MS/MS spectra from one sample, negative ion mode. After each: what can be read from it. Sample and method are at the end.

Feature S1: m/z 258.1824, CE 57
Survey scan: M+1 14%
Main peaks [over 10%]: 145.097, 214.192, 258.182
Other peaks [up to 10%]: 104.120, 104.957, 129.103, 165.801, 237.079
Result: C12H24N3O3-; most likely C12H25N3O3 as [M-H]-. No structure assigned. Elutes at 172 s.
Chance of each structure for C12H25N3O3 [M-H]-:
- isoleucyl-lysine, CCC(C)C(N)C(=O)NC(CCCCN)C(=O)O (19%)
- leucyllysine, CC(C)CC(N)C(=O)NC(CCCCN)C(=O)O (12%)
- 2-amino-6-(6-aminohexanoylamino)hexanoic acid, NCCCCCC(=O)NCCCCC(N)C(=O)O (4%)
- not listed (65%)
Peak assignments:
- 258.182 C12H24N3O3- (precursor)
- 214.192 C11H24N3O- (CO2 lost)
- 145.097 C6H13N2O2- (C6H11NO lost)
- 129.103 C6H13N2O- (C6H11NO2 lost)
- 104.120 C4H14N3- (C8H10O3 lost)

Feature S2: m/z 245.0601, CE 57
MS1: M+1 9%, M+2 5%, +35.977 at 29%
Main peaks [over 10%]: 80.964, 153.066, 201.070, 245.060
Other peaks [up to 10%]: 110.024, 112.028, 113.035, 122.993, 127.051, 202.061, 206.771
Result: Precursor ion composition C9H13N2O4S-; no structure assigned. Elutes at 99 s.
Peak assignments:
- 245.060 C9H13N2O4S- (precursor)
- 201.070 C8H13N2O2S- (CO2 lost)
- 153.066 C7H9N2O2- (C2H4O2S lost)
- 127.051 C5H7N2O2- (C4H6O2S lost)
- 113.035 C4H5N2O2- (C5H8O2S lost)
- 110.024 C5H4NO2- (C4H9NO2S lost)
- 80.964 HO3S- (C9H12N2O lost)

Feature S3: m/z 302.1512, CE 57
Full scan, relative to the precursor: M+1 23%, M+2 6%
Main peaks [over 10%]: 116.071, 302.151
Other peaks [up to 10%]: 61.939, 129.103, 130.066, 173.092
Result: C16H20N3O3-; most likely C16H21N3O3 as [M-H]-. No structure assigned. Elutes at 130 s.
Chance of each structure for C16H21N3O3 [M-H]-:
- tryptophylvaline, CC(C)C(NC(=O)C(N)Cc1c[nH]c2ccccc12)C(=O)O (37%)
- Val-trp, CC(C)C(N)C(=O)NC(Cc1c[nH]c2ccccc12)C(=O)O (15%)
- CC(C)C(N)C(=O)OC(=O)C(N)Cc1c[nH]c2ccccc12 (9%)
- CCCN(CC(=O)O)C(=O)C(N)Cc1c[nH]c2ccccc12 (7%)
- CN(C(=O)C(N)Cc1c[nH]c2ccccc12)C(C)(C)C(=O)O (6%)
- not listed (26%)
Peak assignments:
- 302.151 C16H20N3O3- (precursor)
- 173.092 C7H13N2O3- (C9H7N lost)
- 130.066 C9H8N- (C7H12N2O3 lost)
- 129.103 C6H13N2O- (C10H7NO2 lost)
- 116.071 C5H10NO2- (C11H10N2O lost)

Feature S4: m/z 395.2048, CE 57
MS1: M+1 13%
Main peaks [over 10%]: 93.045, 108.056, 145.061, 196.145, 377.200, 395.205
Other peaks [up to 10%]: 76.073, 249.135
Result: Ion formula C17H27N6O5-; adduct and structure open. Likely class: Polypeptides. Elutes at 171 s.
Peak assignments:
- 395.205 C17H27N6O5- (precursor)
- 249.135 C12H17N4O2- (C5H10N2O3 lost)
- 196.145 C10H18N3O- (C7H9N3O4 lost)
- 145.061 C5H9N2O3-
- 108.056 C5H6N3-
- 93.045 C5H5N2-

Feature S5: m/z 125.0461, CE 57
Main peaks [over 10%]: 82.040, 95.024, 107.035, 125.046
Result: C4H5N4O-; most likely C4H6N4O as [M-H]-. No structure assigned. Elutes at 90 s.
Chance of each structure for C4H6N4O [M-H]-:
- 5-Aminoimidazole-4-carboxamide, NC(=O)c1nc[nH]c1N (48%)
- not listed (52%)
Peak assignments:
- 125.046 C4H5N4O- (precursor)
- 107.035 C4H3N4- (H2O lost)
- 82.040 C3H4N3- (HNCO lost)

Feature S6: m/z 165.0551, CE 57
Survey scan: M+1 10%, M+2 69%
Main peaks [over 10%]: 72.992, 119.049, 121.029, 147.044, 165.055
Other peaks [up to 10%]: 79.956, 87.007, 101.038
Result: Ion formula C9H9O3-; adduct and structure open. Elutes at 32 s.
Peak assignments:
- 165.055 C9H9O3- (precursor)
- 147.044 C9H7O2- (H2O lost)
- 121.029 C7H5O2- (C2H4O lost)
- 119.049 C8H7O- (CH2O2 lost)
- 101.038 C8H5- (CH2O2 + H2O lost)
- 72.992 C2HO3- (C7H8 lost)

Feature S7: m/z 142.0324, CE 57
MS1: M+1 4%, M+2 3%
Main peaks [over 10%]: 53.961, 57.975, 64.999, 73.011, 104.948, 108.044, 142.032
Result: Ion formula C6H8NOS-; adduct and structure open. Elutes at 36 s.
Peak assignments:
- 142.032 C6H8NOS- (precursor)
- 108.044 C6H6NO- (H2S lost)
- 73.011 C3H5S- (C3H3NO lost)
- 57.975 CNS- (C5H8O lost)

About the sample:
Instrument: Thermo Q Exactive HF hybrid Orbitrap
Preparation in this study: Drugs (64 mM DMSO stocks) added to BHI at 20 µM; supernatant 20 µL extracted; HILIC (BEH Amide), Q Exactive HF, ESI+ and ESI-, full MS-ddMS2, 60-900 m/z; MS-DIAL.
Run details: run type: medium control; treatment: Dextromethorphanhydrobromidemonohydrate; medium: Brain Heart Infusion; dose: 20 µM; material: bacterial growth medium
Dataset: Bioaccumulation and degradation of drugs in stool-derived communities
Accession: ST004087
